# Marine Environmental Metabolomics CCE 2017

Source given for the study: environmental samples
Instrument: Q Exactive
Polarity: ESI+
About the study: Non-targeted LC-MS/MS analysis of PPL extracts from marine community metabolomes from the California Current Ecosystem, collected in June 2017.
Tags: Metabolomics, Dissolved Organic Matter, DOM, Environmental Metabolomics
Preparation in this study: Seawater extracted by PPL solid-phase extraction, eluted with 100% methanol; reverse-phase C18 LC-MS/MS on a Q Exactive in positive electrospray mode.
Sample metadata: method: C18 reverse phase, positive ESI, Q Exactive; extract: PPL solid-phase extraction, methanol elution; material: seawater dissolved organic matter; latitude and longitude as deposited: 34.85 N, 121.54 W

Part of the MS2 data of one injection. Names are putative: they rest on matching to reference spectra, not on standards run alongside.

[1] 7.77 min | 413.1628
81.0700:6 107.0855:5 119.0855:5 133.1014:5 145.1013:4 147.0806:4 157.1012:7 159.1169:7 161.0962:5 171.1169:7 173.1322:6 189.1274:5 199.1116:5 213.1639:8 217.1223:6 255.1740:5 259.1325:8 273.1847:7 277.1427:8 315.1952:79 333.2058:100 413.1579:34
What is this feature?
Ion C20H29O7S+, likely [M+H]+ of C20H28O7S; structure open. This ion alone may not settle the call. Estimated probability 0.91.
Annotated peaks: m/z 81.0700 C6H9+; m/z 107.0855 C8H11+; m/z 119.0855 C9H11+; m/z 147.0806 C10H11O+; m/z 157.1012 C12H13+; m/z 159.1169 C12H15+; m/z 161.0962 C11H13O+; m/z 171.1169 C13H15+; m/z 173.1322 C13H17+; m/z 189.1274 C13H17O+; m/z 199.1116 C14H15O+; m/z 213.1639 C16H21+ (C4H8O7S lost); m/z 217.1223 C14H17O2+ (C6H12O5S lost); m/z 255.1740 C18H23O+ (C2H6O6S lost); m/z 259.1325 C16H19O3+ (C4H10O4S lost); m/z 273.1847 C18H25O2+ (C2H4O5S lost); m/z 277.1427 C16H21O4+ (C4H8O3S lost); m/z 315.1952 C20H27O3+ (H2O4S lost); m/z 333.2058 C20H29O4+ (SO3 lost)

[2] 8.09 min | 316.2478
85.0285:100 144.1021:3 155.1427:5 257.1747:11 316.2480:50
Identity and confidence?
Composition C17H34NO4+; not identified further. Class: Fatty Acyls. Estimated probability 1.00.
Annotated peaks: m/z 85.0285 C4H5O2+; m/z 155.1427 C10H19O+ (C7H15NO3 lost); m/z 257.1747 C14H25O4+ (C3H9N lost); m/z 316.2480 C17H34NO4+ (precursor)

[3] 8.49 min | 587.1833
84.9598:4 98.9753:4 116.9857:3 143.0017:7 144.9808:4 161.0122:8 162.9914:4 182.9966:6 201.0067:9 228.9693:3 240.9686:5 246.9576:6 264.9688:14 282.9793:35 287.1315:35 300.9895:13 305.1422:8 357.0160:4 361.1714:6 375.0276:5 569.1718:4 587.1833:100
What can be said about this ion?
No annotation.

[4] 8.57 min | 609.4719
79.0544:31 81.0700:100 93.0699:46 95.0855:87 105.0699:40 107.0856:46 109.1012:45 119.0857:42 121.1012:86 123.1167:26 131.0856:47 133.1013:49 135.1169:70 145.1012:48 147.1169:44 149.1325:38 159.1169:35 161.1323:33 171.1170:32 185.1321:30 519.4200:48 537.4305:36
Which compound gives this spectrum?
Tentative composition C36H65O7+. Estimated probability 0.55.
Annotated peaks: m/z 79.0544 C6H7+; m/z 81.0700 C6H9+; m/z 93.0699 C7H9+; m/z 95.0855 C7H11+; m/z 105.0699 C8H9+; m/z 107.0856 C8H11+; m/z 109.1012 C8H13+; m/z 119.0857 C9H11+; m/z 121.1012 C9H13+; m/z 123.1167 C9H15+; m/z 131.0856 C10H11+; m/z 135.1169 C10H15+; m/z 147.1169 C11H15+; m/z 149.1325 C11H17+; m/z 159.1169 C12H15+; m/z 161.1323 C12H17+; m/z 171.1170 C13H15+; m/z 185.1321 C14H17+; m/z 519.4200 C36H55O2+ (H10O5 lost); m/z 537.4305 C36H57O3+ (H8O4 lost)

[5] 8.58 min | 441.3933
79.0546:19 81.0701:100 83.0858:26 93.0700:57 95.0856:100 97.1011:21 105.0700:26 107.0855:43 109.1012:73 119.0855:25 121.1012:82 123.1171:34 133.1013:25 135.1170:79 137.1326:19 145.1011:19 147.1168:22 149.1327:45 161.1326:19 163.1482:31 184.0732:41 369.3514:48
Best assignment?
Formula C27H52O4 ([M+H]+), rings plus double bonds: 2. No structure assigned.
Annotated peaks: m/z 79.0546 C6H7+; m/z 81.0701 C6H9+; m/z 83.0858 C6H11+; m/z 93.0700 C7H9+; m/z 95.0856 C7H11+; m/z 97.1011 C7H13+; m/z 105.0700 C8H9+; m/z 107.0855 C8H11+; m/z 109.1012 C8H13+; m/z 119.0855 C9H11+; m/z 121.1012 C9H13+; m/z 123.1171 C9H15+; m/z 135.1170 C10H15+; m/z 137.1326 C10H17+; m/z 147.1168 C11H15+; m/z 149.1327 C11H17+; m/z 161.1326 C12H17+; m/z 163.1482 C12H19+; m/z 369.3514 C27H45+ (H8O4 lost)

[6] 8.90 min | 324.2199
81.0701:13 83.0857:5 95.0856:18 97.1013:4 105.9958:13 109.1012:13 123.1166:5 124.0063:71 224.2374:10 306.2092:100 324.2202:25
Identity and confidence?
Ion C15H34NO4S+, likely [M+H]+ of C15H33NO4S; structure open. Class: Organic sulfonic acids and derivatives. Estimated probability 0.98.
Possible structures for C15H33NO4S [M+H]+ (probability): 0.16 CCCCCCCCCCCCC(O)C(N)CS(=O)(=O)O (in silico); 0.84 not listed
Annotated peaks: m/z 81.0701 C6H9+; m/z 83.0857 C6H11+; m/z 95.0856 C7H11+; m/z 105.9958 C2H4NO2S+; m/z 109.1012 C8H13+; m/z 123.1166 C9H15+; m/z 124.0063 C2H6NO3S+; m/z 224.2374 C15H30N+ (H4O4S lost); m/z 306.2092 C15H32NO3S+ (H2O lost); m/z 324.2202 C15H34NO4S+ (precursor)

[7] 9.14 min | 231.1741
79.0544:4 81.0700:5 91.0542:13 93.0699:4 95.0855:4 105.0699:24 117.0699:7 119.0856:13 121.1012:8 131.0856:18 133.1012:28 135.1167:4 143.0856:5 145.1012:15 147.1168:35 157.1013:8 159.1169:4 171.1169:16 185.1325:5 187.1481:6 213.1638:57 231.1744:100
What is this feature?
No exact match. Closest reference: 5-hydroxyculmorin, CC1(C)C(O)CCC2(C)C3C(O)CC2(C)C(O)C31 ([M+H-2H2O]+ 219.1743), shifted by +12.0000 (+C). Ion formula C16H23O+. The link is tentative.
Annotated peaks: m/z 79.0544 C6H7+ (C10H16O lost); m/z 81.0700 C6H9+ (C10H14O lost); m/z 91.0542 C7H7+ (C9H16O lost); m/z 93.0699 C7H9+ (C9H14O lost); m/z 95.0855 C7H11+ (C9H12O lost); m/z 105.0699 C8H9+ (C8H14O lost); m/z 117.0699 C9H9+ (C7H14O lost); m/z 119.0856 C9H11+ (C7H12O lost); m/z 121.1012 C9H13+ (C7H10O lost); m/z 131.0856 C10H11+ (C6H12O lost); m/z 135.1167 C10H15+ (C6H8O lost); m/z 143.0856 C11H11+ (C5H12O lost); m/z 147.1168 C11H15+ (C5H8O lost); m/z 157.1013 C12H13+ (C4H10O lost); m/z 159.1169 C12H15+ (C4H8O lost); m/z 171.1169 C13H15+ (C3H8O lost); m/z 185.1325 C14H17+ (C2H6O lost); m/z 187.1481 C14H19+ (C2H4O lost); m/z 213.1638 C16H21+ (H2O lost); m/z 231.1744 C16H23O+ (precursor)

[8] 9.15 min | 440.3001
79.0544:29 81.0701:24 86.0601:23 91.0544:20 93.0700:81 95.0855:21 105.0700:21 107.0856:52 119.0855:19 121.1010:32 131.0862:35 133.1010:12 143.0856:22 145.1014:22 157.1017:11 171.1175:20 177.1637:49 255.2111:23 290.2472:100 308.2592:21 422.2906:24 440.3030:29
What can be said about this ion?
Composition C24H42NO6+; not identified further. Estimated probability 0.93.
Annotated peaks: m/z 79.0544 C6H7+; m/z 81.0701 C6H9+; m/z 86.0601 C4H8NO+; m/z 91.0544 C7H7+; m/z 93.0700 C7H9+; m/z 95.0855 C7H11+; m/z 105.0700 C8H9+; m/z 107.0856 C8H11+; m/z 119.0855 C9H11+; m/z 121.1010 C9H13+; m/z 131.0862 C10H11+; m/z 143.0856 C11H11+; m/z 157.1017 C12H13+; m/z 171.1175 C13H15+; m/z 177.1637 C13H21+; m/z 290.2472 C19H32NO+ (C5H10O5 lost); m/z 308.2592 C19H34NO2+ (C5H8O4 lost); m/z 422.2906 C24H40NO5+ (H2O lost); m/z 440.3030 C24H42NO6+ (precursor)

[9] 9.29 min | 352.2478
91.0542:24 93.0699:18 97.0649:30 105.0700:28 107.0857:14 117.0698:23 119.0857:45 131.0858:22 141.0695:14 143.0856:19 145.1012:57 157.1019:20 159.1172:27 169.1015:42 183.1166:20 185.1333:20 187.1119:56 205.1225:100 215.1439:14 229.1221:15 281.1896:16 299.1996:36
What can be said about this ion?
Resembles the [M+NH4]+ spectrum of Iloprost (CC#CCC(C)C(O)C=CC1C(O)CC2CC(=CCCCC(=O)O)CC21, m/z 378.2639); the precursor differs by -C2H2. Ion C20H34NO4+, neutral C20H30O4. The scaffold is a hypothesis.
Annotated peaks: m/z 91.0542 C7H7+; m/z 93.0699 C7H9+; m/z 97.0649 C6H9O+; m/z 105.0700 C8H9+; m/z 107.0857 C8H11+; m/z 117.0698 C9H9+; m/z 119.0857 C9H11+; m/z 131.0858 C10H11+; m/z 141.0695 C11H9+; m/z 143.0856 C11H11+; m/z 157.1019 C12H13+ (C8H21NO4 lost); m/z 159.1172 C12H15+ (C8H19NO4 lost); m/z 169.1015 C13H13+ (C7H21NO4 lost); m/z 183.1166 C14H15+ (C6H19NO4 lost); m/z 185.1333 C14H17+ (C6H17NO4 lost); m/z 187.1119 C13H15O+ (C7H19NO3 lost); m/z 205.1225 C13H17O2+ (C7H17NO2 lost); m/z 281.1896 C20H25O+ (H9NO3 lost)

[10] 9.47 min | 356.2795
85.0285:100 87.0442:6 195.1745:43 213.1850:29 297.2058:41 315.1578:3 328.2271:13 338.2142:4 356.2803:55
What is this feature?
Composition C20H38NO4+; not identified further. Class: Fatty Acyls. Estimated probability 1.00.
Annotated peaks: m/z 85.0285 C4H5O2+; m/z 87.0442 C4H7O2+; m/z 195.1745 C13H23O+ (C7H15NO3 lost); m/z 213.1850 C13H25O2+ (C7H13NO2 lost); m/z 297.2058 C17H29O4+ (C3H9N lost); m/z 356.2803 C20H38NO4+ (precursor)

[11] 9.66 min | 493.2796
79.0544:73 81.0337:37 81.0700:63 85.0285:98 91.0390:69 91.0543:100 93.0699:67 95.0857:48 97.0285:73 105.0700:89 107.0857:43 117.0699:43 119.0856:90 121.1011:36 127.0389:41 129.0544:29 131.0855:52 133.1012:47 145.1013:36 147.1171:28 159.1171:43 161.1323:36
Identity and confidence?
Composition C27H41O8+; not identified further. Estimated probability 0.97.
Annotated peaks: m/z 79.0544 C6H7+; m/z 81.0337 C5H5O+; m/z 81.0700 C6H9+; m/z 85.0285 C4H5O2+; m/z 91.0390 C3H7O3+; m/z 91.0543 C7H7+; m/z 93.0699 C7H9+; m/z 95.0857 C7H11+; m/z 97.0285 C5H5O2+; m/z 105.0700 C8H9+; m/z 107.0857 C8H11+; m/z 117.0699 C9H9+; m/z 119.0856 C9H11+; m/z 121.1011 C9H13+; m/z 127.0389 C6H7O3+; m/z 129.0544 C6H9O3+; m/z 131.0855 C10H11+; m/z 147.1171 C11H15+; m/z 159.1171 C12H15+; m/z 161.1323 C12H17+

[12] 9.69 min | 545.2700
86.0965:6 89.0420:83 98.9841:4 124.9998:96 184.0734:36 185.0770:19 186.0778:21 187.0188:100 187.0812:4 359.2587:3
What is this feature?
No confident match or formula.

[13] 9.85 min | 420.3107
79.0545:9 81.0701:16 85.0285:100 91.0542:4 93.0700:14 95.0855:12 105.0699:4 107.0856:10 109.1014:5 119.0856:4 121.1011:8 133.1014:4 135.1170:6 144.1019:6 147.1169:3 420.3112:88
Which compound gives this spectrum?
[M+H]+ of CAR 18:4, C25H41NO4 (rule-based lipid annotation).
Annotated peaks: m/z 79.0545 C6H7+; m/z 81.0701 C6H9+; m/z 85.0285 C4H5O2+; m/z 93.0700 C7H9+; m/z 95.0855 C7H11+; m/z 107.0856 C8H11+; m/z 109.1014 C8H13+; m/z 119.0856 C9H11+; m/z 121.1011 C9H13+; m/z 135.1170 C10H15+; m/z 144.1019 C7H14NO2+; m/z 420.3112 C25H42NO4+ (precursor)

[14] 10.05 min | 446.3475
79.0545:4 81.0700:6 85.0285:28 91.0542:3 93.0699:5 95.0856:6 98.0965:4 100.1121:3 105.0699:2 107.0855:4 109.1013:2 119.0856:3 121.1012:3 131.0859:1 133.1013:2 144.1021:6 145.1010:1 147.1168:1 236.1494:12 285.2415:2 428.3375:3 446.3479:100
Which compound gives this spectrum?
Ion C24H48NO6+, likely [M+H]+ of C24H47NO6; structure open. Estimated probability 0.85.
Annotated peaks: m/z 79.0545 C6H7+; m/z 81.0700 C6H9+; m/z 85.0285 C4H5O2+; m/z 91.0542 C7H7+; m/z 93.0699 C7H9+; m/z 95.0856 C7H11+; m/z 98.0965 C6H12N+; m/z 100.1121 C6H14N+; m/z 105.0699 C8H9+; m/z 107.0855 C8H11+; m/z 109.1013 C8H13+; m/z 119.0856 C9H11+; m/z 121.1012 C9H13+; m/z 131.0859 C10H11+; m/z 144.1021 C7H14NO2+; m/z 147.1168 C11H15+; m/z 236.1494 C10H22NO5+; m/z 428.3375 C24H46NO5+ (H2O lost); m/z 446.3479 C24H48NO6+ (precursor)

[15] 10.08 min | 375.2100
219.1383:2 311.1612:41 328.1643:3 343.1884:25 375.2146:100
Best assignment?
Unknown.

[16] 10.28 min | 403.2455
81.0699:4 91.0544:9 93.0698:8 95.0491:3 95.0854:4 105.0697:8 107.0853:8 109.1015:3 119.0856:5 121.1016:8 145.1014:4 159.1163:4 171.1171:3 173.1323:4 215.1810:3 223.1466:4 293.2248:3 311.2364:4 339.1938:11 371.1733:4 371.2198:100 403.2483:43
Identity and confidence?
Ion C22H36NaO5+, likely [M+Na]+ of C22H36O5; structure open. Estimated probability 0.92.
Possible structures for C22H36O5 [M+Na]+ (probability): 0.08 COC1OC2(OC)CC(O)C(C)C2C2C(C(C)=CCC=C(C)C)CC(O)C12; 0.05 CCCCCC(C=CC1C(OC)CC(=O)C1CC=CCCCC(=O)O)OC; 0.87 not listed
Annotated peaks: m/z 91.0544 C7H7+; m/z 93.0698 C7H9+; m/z 95.0854 C7H11+; m/z 105.0697 C8H9+; m/z 107.0853 C8H11+; m/z 119.0856 C9H11+; m/z 121.1016 C9H13+; m/z 159.1163 C12H15+; m/z 311.2364 C22H31O+ (H5NaO4 lost); m/z 371.2198 C21H32NaO4+ (CH4O lost); m/z 403.2483 C22H36NaO5+ (precursor)

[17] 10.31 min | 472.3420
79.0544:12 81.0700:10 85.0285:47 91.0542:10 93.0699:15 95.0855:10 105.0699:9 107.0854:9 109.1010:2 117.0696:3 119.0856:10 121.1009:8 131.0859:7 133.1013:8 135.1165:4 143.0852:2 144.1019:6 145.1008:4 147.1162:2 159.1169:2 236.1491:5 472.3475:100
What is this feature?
Level 3: C29H46NO4 | [M]+ | CAR 22:6 or isomer.
Annotated peaks: m/z 79.0544 C6H7+; m/z 81.0700 C6H9+; m/z 85.0285 C4H5O2+; m/z 91.0542 C7H7+; m/z 93.0699 C7H9+; m/z 95.0855 C7H11+; m/z 107.0854 C8H11+; m/z 117.0696 C9H9+; m/z 131.0859 C10H11+; m/z 144.1019 C7H14NO2+; m/z 472.3475 C29H46NO4+ (precursor)

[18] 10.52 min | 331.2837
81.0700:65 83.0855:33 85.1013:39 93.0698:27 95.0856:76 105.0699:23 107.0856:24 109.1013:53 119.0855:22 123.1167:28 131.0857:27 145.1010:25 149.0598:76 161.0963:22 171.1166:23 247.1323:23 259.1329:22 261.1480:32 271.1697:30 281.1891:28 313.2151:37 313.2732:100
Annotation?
Ion C19H39O4+, likely [M+H]+ of C19H38O4; structure open. Estimated probability 0.98.
Annotated peaks: m/z 81.0700 C6H9+; m/z 83.0855 C6H11+; m/z 85.1013 C6H13+; m/z 93.0698 C7H9+; m/z 95.0856 C7H11+; m/z 105.0699 C8H9+; m/z 107.0856 C8H11+; m/z 109.1013 C8H13+; m/z 119.0855 C9H11+; m/z 123.1167 C9H15+; m/z 131.0857 C10H11+; m/z 313.2732 C19H37O3+ (H2O lost)

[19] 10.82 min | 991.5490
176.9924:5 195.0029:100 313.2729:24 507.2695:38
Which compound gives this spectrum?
Composition C44H90NaO18P2+; not identified further. Class: Glycerophospholipids. Estimated probability 0.91.
Annotated peaks: m/z 176.9924 C3H7NaO5P+; m/z 195.0029 C3H9NaO6P+; m/z 313.2729 C19H37O3+

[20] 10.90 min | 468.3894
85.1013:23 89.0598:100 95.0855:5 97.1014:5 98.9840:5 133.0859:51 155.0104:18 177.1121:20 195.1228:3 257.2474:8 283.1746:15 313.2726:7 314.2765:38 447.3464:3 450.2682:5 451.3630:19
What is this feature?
Ion C24H54NO7+, likely [M+NH4]+ of C24H50O7; structure open. Class: Organooxygen compounds. Estimated probability 0.94.
Possible structures for C24H50O7 [M+NH4]+ (probability): 0.46 Hexaethylene glycol monododecyl ether, CCCCCCCCCCCCOCCOCCOCCOCCOCCOCCO; 0.54 not listed
Annotated peaks: m/z 85.1013 C6H13+; m/z 95.0855 C7H11+; m/z 97.1014 C7H13+; m/z 257.2474 C16H33O2+; m/z 283.1746 C12H27O7+ (C12H27N lost); m/z 451.3630 C24H51O7+ (NH3 lost)

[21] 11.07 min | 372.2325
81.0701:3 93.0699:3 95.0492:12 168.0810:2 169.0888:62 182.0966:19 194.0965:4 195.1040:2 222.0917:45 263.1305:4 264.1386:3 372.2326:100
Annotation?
Ion C26H30NO+, likely [M+H]+ of C26H29NO; structure open. Estimated probability 0.74.
Annotated peaks: m/z 81.0701 C6H9+; m/z 93.0699 C7H9+; m/z 95.0492 C6H7O+; m/z 169.0888 C12H11N+•; m/z 182.0966 C13H12N+ (C13H18O lost); m/z 194.0965 C14H12N+ (C12H18O lost); m/z 222.0917 C15H12NO+ (C11H18 lost); m/z 264.1386 C18H18NO+ (C8H12 lost); m/z 372.2326 C26H30NO+ (precursor)

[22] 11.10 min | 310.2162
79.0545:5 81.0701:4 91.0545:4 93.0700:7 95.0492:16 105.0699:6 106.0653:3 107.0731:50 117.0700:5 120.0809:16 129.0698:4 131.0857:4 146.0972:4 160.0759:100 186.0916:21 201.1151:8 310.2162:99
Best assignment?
Ion C21H28NO+, likely [M+H]+ of C21H27NO; structure open. Estimated probability 0.74.
Annotated peaks: m/z 79.0545 C6H7+; m/z 81.0701 C6H9+; m/z 91.0545 C7H7+; m/z 93.0700 C7H9+; m/z 95.0492 C6H7O+; m/z 105.0699 C8H9+; m/z 107.0731 C7H9N+•; m/z 117.0700 C9H9+ (C12H19NO lost); m/z 120.0809 C8H10N+ (C13H18O lost); m/z 160.0759 C10H10NO+ (C11H18 lost); m/z 186.0916 C12H12NO+ (C9H16 lost); m/z 310.2162 C21H28NO+ (precursor)

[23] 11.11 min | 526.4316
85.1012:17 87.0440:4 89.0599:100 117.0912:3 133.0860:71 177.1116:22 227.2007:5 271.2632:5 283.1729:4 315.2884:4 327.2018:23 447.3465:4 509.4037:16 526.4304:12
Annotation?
Ion C27H60NO8+, likely [M+NH4]+ of C27H56O8; structure open. Class: Organooxygen compounds. Estimated probability 0.97.
Possible structures for C27H56O8 [M+NH4]+ (probability): 0.19 CCCCCCCCCCCCCOCCOCCOCCOCCOCCOCCOCCO; 0.10 CCCCCCCCCCCC(C)OCCOCCOCCOCCOCCOCCOCCO (in silico); 0.71 not listed
Annotated peaks: m/z 85.1012 C6H13+; m/z 227.2007 C14H27O2+; m/z 271.2632 C17H35O2+; m/z 327.2018 C14H31O8+ (C13H29N lost); m/z 509.4037 C27H57O8+ (NH3 lost); m/z 526.4304 C27H60NO8+ (precursor)

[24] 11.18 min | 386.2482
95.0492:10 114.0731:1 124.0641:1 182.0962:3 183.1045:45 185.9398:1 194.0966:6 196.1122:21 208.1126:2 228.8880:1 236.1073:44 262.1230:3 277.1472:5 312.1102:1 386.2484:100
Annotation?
Level 4: C27H31NO | [M+H]+.
Annotated peaks: m/z 95.0492 C6H7O+; m/z 182.0962 C13H12N+; m/z 183.1045 C13H13N+•; m/z 194.0966 C14H12N+ (C13H20O lost); m/z 196.1122 C14H14N+ (C13H18O lost); m/z 236.1073 C16H14NO+ (C11H18 lost); m/z 262.1230 C18H16NO+ (C9H16 lost); m/z 277.1472 C19H19NO+•; m/z 386.2484 C27H32NO+ (precursor)

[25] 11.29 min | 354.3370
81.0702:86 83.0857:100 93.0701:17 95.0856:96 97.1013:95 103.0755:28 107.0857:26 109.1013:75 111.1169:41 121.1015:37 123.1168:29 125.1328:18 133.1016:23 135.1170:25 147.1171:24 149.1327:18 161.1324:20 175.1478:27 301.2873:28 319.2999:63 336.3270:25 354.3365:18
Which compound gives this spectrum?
Composition C22H44NO2+; not identified further. Estimated probability 0.96.
Annotated peaks: m/z 81.0702 C6H9+; m/z 83.0857 C6H11+; m/z 93.0701 C7H9+; m/z 95.0856 C7H11+; m/z 97.1013 C7H13+; m/z 103.0755 C5H11O2+; m/z 107.0857 C8H11+; m/z 109.1013 C8H13+; m/z 111.1169 C8H15+; m/z 121.1015 C9H13+; m/z 123.1168 C9H15+; m/z 125.1328 C9H17+; m/z 135.1170 C10H15+; m/z 147.1171 C11H15+; m/z 149.1327 C11H17+; m/z 161.1324 C12H17+ (C10H27NO2 lost); m/z 175.1478 C13H19+ (C9H25NO2 lost); m/z 319.2999 C22H39O+ (H2O + NH3 lost); m/z 336.3270 C22H42NO+ (H2O lost); m/z 354.3365 C22H44NO2+ (precursor)
